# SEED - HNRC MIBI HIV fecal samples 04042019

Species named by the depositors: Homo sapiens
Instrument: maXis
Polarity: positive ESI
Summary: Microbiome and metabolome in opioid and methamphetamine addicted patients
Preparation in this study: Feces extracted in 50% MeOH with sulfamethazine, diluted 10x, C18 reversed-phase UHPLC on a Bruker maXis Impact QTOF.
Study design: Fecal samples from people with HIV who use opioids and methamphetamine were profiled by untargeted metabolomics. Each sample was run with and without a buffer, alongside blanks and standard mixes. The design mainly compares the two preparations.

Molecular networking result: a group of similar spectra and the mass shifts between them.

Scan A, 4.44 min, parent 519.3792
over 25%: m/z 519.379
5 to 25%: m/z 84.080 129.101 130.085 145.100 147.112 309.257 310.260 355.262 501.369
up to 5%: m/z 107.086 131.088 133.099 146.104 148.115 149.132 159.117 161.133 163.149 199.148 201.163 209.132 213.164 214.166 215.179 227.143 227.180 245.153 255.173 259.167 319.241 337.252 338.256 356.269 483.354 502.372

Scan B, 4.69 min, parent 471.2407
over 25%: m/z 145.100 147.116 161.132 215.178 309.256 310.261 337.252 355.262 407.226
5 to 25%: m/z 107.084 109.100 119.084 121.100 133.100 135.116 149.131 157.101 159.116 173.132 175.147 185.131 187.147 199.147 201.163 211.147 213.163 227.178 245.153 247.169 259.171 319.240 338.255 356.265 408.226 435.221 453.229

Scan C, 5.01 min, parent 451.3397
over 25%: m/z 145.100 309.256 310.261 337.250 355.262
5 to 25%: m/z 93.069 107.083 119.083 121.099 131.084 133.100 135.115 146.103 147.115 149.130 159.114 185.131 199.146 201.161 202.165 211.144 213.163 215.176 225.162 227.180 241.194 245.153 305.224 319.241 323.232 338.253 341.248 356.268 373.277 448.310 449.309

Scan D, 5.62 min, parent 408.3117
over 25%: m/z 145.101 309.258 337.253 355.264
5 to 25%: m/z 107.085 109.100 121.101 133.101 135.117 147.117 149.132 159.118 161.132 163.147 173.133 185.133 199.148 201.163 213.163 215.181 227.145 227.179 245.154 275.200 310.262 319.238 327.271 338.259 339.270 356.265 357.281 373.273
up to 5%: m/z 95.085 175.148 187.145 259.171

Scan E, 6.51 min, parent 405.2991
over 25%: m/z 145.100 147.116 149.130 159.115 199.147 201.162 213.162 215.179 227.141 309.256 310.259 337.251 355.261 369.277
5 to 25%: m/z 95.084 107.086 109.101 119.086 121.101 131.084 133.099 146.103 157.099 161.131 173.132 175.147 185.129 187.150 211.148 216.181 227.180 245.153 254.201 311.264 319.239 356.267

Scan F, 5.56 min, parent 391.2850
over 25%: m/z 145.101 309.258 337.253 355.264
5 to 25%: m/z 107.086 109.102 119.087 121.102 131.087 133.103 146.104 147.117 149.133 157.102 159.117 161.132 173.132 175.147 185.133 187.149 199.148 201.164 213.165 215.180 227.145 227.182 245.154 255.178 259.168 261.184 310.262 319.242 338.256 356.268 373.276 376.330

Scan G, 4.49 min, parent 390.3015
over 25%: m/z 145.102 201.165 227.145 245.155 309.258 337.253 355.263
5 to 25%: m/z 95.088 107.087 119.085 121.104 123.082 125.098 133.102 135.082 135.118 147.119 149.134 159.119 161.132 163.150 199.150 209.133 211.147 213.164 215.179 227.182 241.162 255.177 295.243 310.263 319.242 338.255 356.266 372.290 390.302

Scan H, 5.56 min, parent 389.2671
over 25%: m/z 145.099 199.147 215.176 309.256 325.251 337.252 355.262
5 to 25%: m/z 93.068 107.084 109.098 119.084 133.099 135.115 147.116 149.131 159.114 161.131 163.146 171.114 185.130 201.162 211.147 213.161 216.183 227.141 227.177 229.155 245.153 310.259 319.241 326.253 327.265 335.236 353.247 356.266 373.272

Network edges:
D = F +H3N (17.027)
D = G +H2O (18.010)
B = F +O3S (79.956)
F = H +H2 (2.018)
E = F +CH2 (14.014)
C = F +C3H8O (60.055)
A = F +C6H12N2O (128.094)

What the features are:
D: [M+NH4]+ of C24H38O4. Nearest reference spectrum 12-Ketolithocholic acid, C(CC(C)C1CCC2C3CCC4CC(O)CCC4(C)C3CC(=O)C12C)C(=O)O; the fit is partial, so an isomer is as likely. Belongs to Lipids and lipid-like molecules / Steroids and steroid derivatives.
F: Neutral formula C24H38O4 ([M+H]+); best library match 12-Ketolithocholic acid, SMILES CC(CCC(=O)O)C1CCC2C3CCC4CC(O)CCC4(C)C3CC(=O)C12C. Stereochemistry is not determined. Class: Lipids and lipid-like molecules / Steroids and steroid derivatives.
G: Composition C24H40NO3+; not identified further. Class: Steroids and steroid derivatives. Estimated probability 0.98.
B: Fragment formulas: 355.262 C21H39O2S+, 337.252 C21H37OS+, 309.256 C23H33+, 215.178 C16H23+. Composition C24H39O7S+; not identified further. Class: Steroids and steroid derivatives. Estimated probability 0.92.
H: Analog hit: 12-Ketolithocholic acid | CC(CCC(=O)O)C1CCC2C3CCC4CC(O)CCC4(C)C3CC(=O)C12C | [M+H]+ | delta -2.0157 | -H2. That gives C24H36O4 ([M+H]+). Suggests two fewer hydrogens (one more ring or double bond). The formula is firmer than the structure.
E: Level 3: C25H40O4 | [M+H]+ | methyl (3alpha)-3-hydroxy-12-oxocholan-24-oate or isomer | COC(=O)CCC(C)C1CCC2C3CCC4CC(O)CCC4(C)C3CC(=O)C12C. Class: Lipids and lipid-like molecules / Steroids and steroid derivatives.
C: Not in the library, but it fragments like a known compound (CC(CCC(=O)OCCCO)C1CCC2C3CCC4CC(O)CCC4(C)C3CC(=O)C12C) offset by +2.0157 = +H2. Ion C27H47O5+, neutral C27H46O5. Treat the relationship as a lead only.
A: Level 3: related to the [M+H]+ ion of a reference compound, CC(CCC(=O)OCC(C)(C)N)C1CCC2C3CCC4CC(O)CCC4(C)C3CC(=O)C12C, with +C2H3NO (+57.0215 Da). Formula C30H50N2O5, [M+H]+. The scaffold is a hypothesis.
